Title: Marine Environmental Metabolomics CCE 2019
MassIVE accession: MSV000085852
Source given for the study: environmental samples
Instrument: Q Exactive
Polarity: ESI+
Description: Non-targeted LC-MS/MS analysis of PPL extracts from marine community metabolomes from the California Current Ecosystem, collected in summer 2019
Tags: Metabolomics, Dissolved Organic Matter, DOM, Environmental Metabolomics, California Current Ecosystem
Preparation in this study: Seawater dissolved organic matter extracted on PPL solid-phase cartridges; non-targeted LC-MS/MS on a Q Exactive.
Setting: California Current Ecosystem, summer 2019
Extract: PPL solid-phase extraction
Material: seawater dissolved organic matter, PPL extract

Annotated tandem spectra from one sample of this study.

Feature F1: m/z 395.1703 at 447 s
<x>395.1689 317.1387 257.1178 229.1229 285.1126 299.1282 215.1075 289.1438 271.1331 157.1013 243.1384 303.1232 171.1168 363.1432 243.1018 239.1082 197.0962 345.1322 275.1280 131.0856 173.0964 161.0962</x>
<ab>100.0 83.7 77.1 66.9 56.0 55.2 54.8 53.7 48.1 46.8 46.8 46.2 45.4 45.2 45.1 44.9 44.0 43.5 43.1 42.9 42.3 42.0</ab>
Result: Unassigned.

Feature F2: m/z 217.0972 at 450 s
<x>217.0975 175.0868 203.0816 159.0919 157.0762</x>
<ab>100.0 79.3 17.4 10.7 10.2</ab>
<annotation>"precursor" "C10H11N2O+ (C2H2O lost)" "C11H11N2O2+ (CH2 lost)" "C10H11N2+ (C2H2O2 lost)" "C10H9N2+ (C2H4O2 lost)"</annotation>
Result: Likely formula C12H12N2O2 ([M+H]+, ion C12H13N2O2+). Class: Diazanaphthalenes.

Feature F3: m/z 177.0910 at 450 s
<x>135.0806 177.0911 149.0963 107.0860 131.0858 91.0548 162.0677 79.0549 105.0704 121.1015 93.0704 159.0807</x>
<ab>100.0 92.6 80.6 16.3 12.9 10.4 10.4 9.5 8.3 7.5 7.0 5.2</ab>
<annotation>"C9H11O+ (C2H2O lost)" "precursor" "C10H13O+ (CO lost)" "C8H11+ (C3H2O2 lost)" "C10H11+ (CH2O2 lost)" "C7H7+ (C4H6O2 lost)" "C10H10O2+•" "C6H7+ (C5H6O2 lost)" "C8H9+ (C3H4O2 lost)" "C9H13+ (C2O2 lost)" "C7H9+ (C4H4O2 lost)" "C11H11O+ (H2O lost)"</annotation>
Result: The ion is C11H13O2+.

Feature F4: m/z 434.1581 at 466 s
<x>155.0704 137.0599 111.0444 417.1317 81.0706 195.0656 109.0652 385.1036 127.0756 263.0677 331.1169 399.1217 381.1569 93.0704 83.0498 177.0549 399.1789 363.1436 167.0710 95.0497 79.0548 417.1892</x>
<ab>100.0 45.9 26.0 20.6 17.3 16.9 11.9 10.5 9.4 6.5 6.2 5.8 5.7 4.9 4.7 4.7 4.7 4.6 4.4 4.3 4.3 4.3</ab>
<annotation>"C8H11O3+" "C8H9O2+" "C6H7O2+" "C19H26ClO8+ (NH3 lost)" "C6H9+" "C10H11O4+" "C7H9O+" "" "C7H11O2+" "" "C12H24ClO8+" "C19H24ClO7+ (H2O + NH3 lost)" "" "C7H9+" "C5H7O+" "C10H9O3+" "" "" "C9H11O3+" "C6H7O+" "C6H7+" ""</annotation>
Result: Likely formula C19H25ClO8 ([M+NH4]+, ion C19H29ClNO8+).

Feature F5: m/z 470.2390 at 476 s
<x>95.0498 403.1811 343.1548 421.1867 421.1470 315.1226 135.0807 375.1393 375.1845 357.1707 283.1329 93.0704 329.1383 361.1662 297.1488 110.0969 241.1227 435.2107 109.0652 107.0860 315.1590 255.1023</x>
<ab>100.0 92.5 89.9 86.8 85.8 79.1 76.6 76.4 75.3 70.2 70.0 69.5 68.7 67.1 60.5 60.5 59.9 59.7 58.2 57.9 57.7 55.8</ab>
<annotation>"C6H7O+" "" "C20H23O5+" "C22H29O8+ (CH7NO lost)" "" "" "C9H11O+" "" "" "C21H25O5+" "" "C7H9+" "" "C20H25O6+" "" "" "C16H17O2+" "" "C7H9O+" "C8H11+" "" "C16H15O3+"</annotation>
Result: The ion is C23H36NO9+.

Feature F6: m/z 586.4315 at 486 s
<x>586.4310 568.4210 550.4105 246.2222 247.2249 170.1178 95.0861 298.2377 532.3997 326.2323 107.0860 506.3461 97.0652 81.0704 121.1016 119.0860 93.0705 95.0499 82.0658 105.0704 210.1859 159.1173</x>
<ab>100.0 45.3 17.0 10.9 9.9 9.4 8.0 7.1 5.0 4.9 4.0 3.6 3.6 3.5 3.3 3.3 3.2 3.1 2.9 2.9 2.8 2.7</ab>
<annotation>"precursor" "C32H58NO7+ (H2O lost)" "C32H56NO6+ (2 H2O lost)" "C17H28N+" "" "C9H16NO2+" "C7H11+" "C17H32NO3+" "" "" "C8H11+" "" "C6H9O+" "C6H9+" "C9H13+" "C9H11+" "C7H9+" "C6H7O+" "C5H8N+" "C8H9+" "C13H24NO+" "C12H15+"</annotation>
Result: Tentative composition C32H60NO8+.

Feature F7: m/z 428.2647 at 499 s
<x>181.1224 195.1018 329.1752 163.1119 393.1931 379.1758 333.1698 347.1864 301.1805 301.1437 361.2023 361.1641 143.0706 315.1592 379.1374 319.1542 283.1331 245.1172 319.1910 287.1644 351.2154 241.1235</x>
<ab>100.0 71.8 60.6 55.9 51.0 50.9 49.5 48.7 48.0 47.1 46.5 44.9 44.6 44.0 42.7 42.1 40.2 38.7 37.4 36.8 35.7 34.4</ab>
<annotation>"C11H17O2+" "C11H15O3+" "C20H25O4+ (C2H13NO3 lost)" "C11H15O+" "" "" "C19H25O5+ (C3H13NO2 lost)" "C20H27O5+ (C2H11NO2 lost)" "C19H25O3+" "" "C21H29O5+ (CH9NO2 lost)" "" "C7H11O3+" "C19H23O4+" "" "" "" "" "C19H27O4+" "" "" ""</annotation>
Result: The ion is C22H38NO7+.

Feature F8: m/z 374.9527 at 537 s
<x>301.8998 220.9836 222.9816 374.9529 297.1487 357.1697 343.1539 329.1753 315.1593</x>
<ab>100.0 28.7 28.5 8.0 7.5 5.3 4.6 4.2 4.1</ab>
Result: Unknown.

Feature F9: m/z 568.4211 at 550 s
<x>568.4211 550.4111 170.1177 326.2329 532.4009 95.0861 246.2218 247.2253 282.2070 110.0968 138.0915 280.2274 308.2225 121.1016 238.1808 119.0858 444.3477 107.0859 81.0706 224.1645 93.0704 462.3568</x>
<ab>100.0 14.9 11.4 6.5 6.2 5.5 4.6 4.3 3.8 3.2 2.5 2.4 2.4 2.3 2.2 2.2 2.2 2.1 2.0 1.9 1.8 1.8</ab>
<annotation>"precursor" "C32H56NO6+ (H2O lost)" "C9H16NO2+" "C18H32NO4+" "C32H54NO5+ (2 H2O lost)" "C7H11+" "C17H28N+" "" "C16H28NO3+" "C7H12N+" "C8H12NO+" "C17H30NO2+" "C18H30NO3+" "C9H13+" "C14H24NO2+" "C9H11+" "" "C8H11+" "C6H9+" "C13H22NO2+" "C7H9+" ""</annotation>
Result: The ion is C32H58NO7+.

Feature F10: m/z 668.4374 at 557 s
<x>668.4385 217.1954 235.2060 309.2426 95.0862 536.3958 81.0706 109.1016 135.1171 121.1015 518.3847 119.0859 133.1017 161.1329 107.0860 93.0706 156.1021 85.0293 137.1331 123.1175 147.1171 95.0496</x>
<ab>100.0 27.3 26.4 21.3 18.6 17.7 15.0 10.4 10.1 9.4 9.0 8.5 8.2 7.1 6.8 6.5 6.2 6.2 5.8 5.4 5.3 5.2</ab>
<annotation>"precursor" "C16H25+" "C16H27O+" "C19H33O3+" "C7H11+" "C31H54NO6+" "C6H9+" "C8H13+" "C10H15+" "C9H13+" "C31H52NO5+" "C9H11+" "" "C12H17+" "C8H11+" "C7H9+" "C8H14NO2+" "C4H5O2+" "C10H17+" "C9H15+" "C11H15+" "C6H7O+"</annotation>
Result: The ion is C36H62NO10+.

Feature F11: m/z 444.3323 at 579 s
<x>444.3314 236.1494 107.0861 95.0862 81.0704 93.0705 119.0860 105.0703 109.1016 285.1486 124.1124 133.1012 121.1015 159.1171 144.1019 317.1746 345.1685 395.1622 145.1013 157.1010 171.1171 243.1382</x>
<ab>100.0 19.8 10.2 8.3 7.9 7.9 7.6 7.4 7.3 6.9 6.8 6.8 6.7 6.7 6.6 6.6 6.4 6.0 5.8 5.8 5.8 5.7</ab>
<annotation>"precursor" "C10H22NO5+" "C8H11+" "C7H11+" "C6H9+" "C7H9+" "C9H11+" "C8H9+" "C8H13+" "" "C8H14N+" "" "C9H13+" "C12H15+" "C7H14NO2+" "" "" "" "" "C12H13+" "C13H15+" "C16H19O2+"</annotation>
Result: Lipid: LDGTS 14:1 (C24H45NO6, [M+H]+).

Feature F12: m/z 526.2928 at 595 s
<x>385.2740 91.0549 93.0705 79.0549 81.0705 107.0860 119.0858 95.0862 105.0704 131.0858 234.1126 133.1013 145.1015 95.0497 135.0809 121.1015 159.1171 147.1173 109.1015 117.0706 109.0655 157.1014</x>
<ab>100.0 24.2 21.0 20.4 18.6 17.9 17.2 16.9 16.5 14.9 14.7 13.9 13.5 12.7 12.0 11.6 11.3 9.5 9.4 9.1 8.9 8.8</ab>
<annotation>"C25H37O3+" "C7H7+" "C7H9+" "C6H7+" "C6H9+" "C8H11+" "C9H11+" "C7H11+" "C8H9+" "C10H11+" "C13H16NO3+" "" "" "C6H7O+" "C9H11O+" "C9H13+" "C12H15+" "C11H15+" "C8H13+" "C9H9+" "C7H9O+" "C12H13+"</annotation>
Result: The ion is C27H45NO7P+. Class: Glycerophospholipids.

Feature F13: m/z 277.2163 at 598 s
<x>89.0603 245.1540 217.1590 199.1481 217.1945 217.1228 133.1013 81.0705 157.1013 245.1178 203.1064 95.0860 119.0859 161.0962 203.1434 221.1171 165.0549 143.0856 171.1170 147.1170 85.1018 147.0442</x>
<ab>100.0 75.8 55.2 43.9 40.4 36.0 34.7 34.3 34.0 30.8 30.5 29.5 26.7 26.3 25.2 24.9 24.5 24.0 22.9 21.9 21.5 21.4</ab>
<annotation>"" "" "C15H21O+ (C3H8O lost)" "C15H19+ (C3H10O2 lost)" "" "" "" "C6H9+" "" "" "" "C7H11+" "C9H11+" "C11H13O+" "C14H19O+ (C4H10O lost)" "" "" "C11H11+" "" "C11H15+" "C6H13+" ""</annotation>
Result: The ion is C18H29O2+.

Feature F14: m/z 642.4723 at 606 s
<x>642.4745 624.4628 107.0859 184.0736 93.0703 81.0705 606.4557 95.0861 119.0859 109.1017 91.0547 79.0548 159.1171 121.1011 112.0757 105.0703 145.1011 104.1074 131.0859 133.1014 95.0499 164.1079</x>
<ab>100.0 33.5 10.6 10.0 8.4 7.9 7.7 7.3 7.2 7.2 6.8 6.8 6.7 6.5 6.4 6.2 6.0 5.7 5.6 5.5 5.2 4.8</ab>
<annotation>"precursor" "C39H62NO5+ (H2O lost)" "C8H11+" "C9H12O4+•" "C7H9+" "C6H9+" "" "C7H11+" "C9H11+" "C8H13+" "C7H7+" "C6H7+" "C12H15+" "C9H13+" "C6H10NO+" "C8H9+" "" "C5H14NO+" "C10H11+" "" "C6H7O+" "C10H14NO+"</annotation>
Result: The ion is C39H64NO6+.

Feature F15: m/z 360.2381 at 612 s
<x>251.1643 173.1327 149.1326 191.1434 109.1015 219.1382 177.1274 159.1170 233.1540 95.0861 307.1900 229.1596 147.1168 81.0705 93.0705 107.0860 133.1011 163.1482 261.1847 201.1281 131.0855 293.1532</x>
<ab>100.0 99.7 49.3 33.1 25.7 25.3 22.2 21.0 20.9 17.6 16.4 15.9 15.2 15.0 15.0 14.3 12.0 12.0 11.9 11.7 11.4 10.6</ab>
<annotation>"C15H23O3+" "C13H17+" "C11H17+" "C13H19O+" "C8H13+" "" "C12H17O+" "C12H15+" "C15H21O2+" "C7H11+" "" "C16H21O+" "C11H15+" "C6H9+" "C7H9+" "C8H11+" "" "C12H19+" "" "" "C10H11+" ""</annotation>
Result: Likely formula C18H30O6 ([M+NH4]+, ion C18H34NO6+).

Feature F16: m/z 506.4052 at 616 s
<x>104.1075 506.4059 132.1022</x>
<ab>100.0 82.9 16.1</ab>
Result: Level 4: C27H56NO7+.

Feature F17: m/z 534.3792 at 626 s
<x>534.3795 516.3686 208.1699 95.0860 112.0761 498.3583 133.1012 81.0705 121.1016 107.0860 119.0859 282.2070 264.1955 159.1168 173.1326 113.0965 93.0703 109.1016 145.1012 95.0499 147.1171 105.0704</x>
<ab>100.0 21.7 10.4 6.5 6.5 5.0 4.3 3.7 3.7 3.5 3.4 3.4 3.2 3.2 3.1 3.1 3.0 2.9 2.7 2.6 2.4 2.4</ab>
<annotation>"precursor" "C31H50NO5+ (H2O lost)" "C13H22NO+" "C7H11+" "C6H10NO+" "C31H48NO4+ (2 H2O lost)" "" "C6H9+" "C9H13+" "C8H11+" "C9H11+" "C16H28NO3+" "" "C12H15+" "C13H17+" "C7H13O+" "C7H9+" "C8H13+" "" "C6H7O+" "C11H15+" "C8H9+"</annotation>
Result: The ion is C31H52NO6+.

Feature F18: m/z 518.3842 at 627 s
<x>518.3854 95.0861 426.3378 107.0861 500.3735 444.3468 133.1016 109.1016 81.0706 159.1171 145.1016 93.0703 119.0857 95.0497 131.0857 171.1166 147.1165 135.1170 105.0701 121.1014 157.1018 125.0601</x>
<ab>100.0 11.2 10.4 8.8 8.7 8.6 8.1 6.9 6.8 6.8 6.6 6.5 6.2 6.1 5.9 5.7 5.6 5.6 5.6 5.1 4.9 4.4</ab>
<annotation>"precursor" "C7H11+" "C28H44NO2+ (C3H8O3 lost)" "C8H11+" "" "" "" "C8H13+" "C6H9+" "C12H15+" "" "C7H9+" "C9H11+" "C6H7O+" "C10H11+" "C13H15+" "C11H15+" "C10H15+" "C8H9+" "C9H13+" "C12H13+" "C7H9O2+"</annotation>
Result: The ion is C31H52NO5+.

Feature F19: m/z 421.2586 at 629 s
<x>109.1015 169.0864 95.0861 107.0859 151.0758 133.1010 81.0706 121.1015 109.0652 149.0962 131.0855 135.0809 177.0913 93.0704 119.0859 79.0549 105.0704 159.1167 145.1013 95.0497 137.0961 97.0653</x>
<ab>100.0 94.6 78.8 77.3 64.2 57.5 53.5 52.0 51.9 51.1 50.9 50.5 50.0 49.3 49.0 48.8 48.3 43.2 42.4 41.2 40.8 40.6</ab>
<annotation>"C8H13+" "C9H13O3+" "C7H11+" "C8H11+" "C9H11O2+" "" "C6H9+" "C9H13+" "C7H9O+" "C10H13O+" "C10H11+" "C9H11O+" "" "C7H9+" "C9H11+" "C6H7+" "C8H9+" "C12H15+" "" "C6H7O+" "" "C6H9O+"</annotation>
Result: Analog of 5-[2-(furan-3-yl)ethyl]-8-hydroxy-5,6,8a-trimethyl-3,4,4a,6,7,8-hexahydronaphthalene-1-carboxylic acid (CC1CC(O)C2(C)C(C(=O)O)=CCCC2C1(C)CCc1ccoc1); mass difference +88.0524, +C4H8O2. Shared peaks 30, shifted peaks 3. Formula C24H36O6, [M+H]+. The scaffold is a hypothesis.

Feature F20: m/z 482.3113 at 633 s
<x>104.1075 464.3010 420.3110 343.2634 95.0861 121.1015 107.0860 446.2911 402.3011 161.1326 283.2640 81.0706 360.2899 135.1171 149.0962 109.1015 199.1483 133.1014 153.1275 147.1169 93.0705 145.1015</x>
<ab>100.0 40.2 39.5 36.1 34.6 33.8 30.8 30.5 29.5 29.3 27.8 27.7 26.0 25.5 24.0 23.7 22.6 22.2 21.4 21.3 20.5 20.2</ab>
<annotation>"C5H14NO+" "C26H42NO6+ (H2O lost)" "C25H42NO4+ (CH2O3 lost)" "C23H35O2+" "C7H11+" "C9H13+" "C8H11+" "C26H40NO5+ (2 H2O lost)" "C25H40NO3+ (CH4O4 lost)" "C12H17+" "C18H35O2+" "C6H9+" "C23H38NO2+" "C10H15+" "C10H13O+" "C8H13+" "C15H19+" "" "C10H17O+" "C11H15+" "C7H9+" ""</annotation>
Result: Tentative composition C26H44NO7+.

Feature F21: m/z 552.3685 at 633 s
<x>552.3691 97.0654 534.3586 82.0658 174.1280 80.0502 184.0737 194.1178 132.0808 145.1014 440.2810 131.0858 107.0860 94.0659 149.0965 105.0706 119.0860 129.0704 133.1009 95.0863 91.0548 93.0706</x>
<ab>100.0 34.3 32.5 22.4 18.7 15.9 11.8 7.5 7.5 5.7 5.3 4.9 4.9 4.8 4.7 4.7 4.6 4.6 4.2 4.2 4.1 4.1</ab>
<annotation>"precursor" "C6H9O+" "C34H48NO4+ (H2O lost)" "C5H8N+" "C12H16N+" "C5H6N+" "C9H12O4+•" "C11H16NO2+" "C9H10N+" "" "C27H38NO4+" "C10H11+" "C8H11+" "C6H8N+" "C10H13O+" "C8H9+" "C9H11+" "C10H9+" "" "C7H11+" "C7H7+" "C7H9+"</annotation>
Result: The ion is best explained as C34H50NO5+.

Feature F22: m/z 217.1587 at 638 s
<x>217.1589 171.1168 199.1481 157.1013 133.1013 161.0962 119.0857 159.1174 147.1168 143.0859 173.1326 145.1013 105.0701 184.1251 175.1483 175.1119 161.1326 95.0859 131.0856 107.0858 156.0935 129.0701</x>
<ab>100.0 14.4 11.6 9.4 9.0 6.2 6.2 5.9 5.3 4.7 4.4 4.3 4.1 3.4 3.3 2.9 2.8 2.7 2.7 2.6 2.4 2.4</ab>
<annotation>"precursor" "C13H15+ (C2H6O lost)" "C15H19+ (H2O lost)" "C12H13+ (C3H8O lost)" "" "C11H13O+ (C4H8 lost)" "C9H11+ (C6H10O lost)" "C12H15+ (C3H6O lost)" "C11H15+ (C4H6O lost)" "C11H11+ (C4H10O lost)" "C13H17+ (C2H4O lost)" "" "C8H9+" "C14H16+•" "C13H19+ (C2H2O lost)" "C12H15O+ (C3H6 lost)" "C12H17+ (C3H4O lost)" "C7H11+" "C10H11+ (C5H10O lost)" "C8H11+" "C12H12+•" "C10H9+ (C5H12O lost)"</annotation>
Result: The ion is C15H21O+.

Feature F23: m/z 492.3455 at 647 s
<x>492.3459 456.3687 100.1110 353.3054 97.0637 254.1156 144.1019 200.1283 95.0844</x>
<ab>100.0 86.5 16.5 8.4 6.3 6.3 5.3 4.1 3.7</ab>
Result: Unassigned.

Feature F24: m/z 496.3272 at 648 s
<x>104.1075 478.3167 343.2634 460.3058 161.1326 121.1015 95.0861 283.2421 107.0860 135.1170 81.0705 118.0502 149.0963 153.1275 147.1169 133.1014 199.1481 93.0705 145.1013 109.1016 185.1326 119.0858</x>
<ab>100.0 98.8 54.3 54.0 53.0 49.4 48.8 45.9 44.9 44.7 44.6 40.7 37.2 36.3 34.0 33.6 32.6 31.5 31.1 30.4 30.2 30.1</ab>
<annotation>"C5H14NO+" "C27H44NO6+ (H2O lost)" "C23H35O2+" "" "C12H17+" "C9H13+" "C7H11+" "C21H31+" "C8H11+" "C10H15+" "C6H9+" "C4H8NO3+" "C10H13O+" "C10H17O+" "C11H15+" "" "C15H19+" "C7H9+" "" "C8H13+" "C14H17+" "C9H11+"</annotation>
Result: The ion is C27H46NO7+.

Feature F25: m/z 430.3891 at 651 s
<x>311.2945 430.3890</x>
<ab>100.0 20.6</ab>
<annotation>"C20H39O2+" "precursor"</annotation>
Result: The ion is C25H52NO4+.
